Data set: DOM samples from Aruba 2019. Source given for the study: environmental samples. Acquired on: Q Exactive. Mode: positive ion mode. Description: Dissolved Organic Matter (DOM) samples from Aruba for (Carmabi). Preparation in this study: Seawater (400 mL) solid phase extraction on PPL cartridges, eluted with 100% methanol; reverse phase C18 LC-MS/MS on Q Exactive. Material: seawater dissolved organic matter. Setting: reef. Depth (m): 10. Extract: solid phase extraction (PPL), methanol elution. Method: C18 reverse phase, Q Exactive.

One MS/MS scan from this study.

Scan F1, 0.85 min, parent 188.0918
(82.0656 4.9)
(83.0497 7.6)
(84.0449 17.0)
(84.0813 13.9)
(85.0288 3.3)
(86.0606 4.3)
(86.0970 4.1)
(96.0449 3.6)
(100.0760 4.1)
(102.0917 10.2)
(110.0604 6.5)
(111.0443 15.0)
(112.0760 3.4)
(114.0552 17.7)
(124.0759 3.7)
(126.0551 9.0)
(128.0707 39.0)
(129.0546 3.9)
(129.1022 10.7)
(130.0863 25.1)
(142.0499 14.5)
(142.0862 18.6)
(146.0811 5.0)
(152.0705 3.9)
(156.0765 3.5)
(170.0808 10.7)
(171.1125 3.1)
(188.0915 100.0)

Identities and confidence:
F1 (188.0918): Ion C8H14NO4+, likely [M+H]+ of C8H13NO4; structure open.
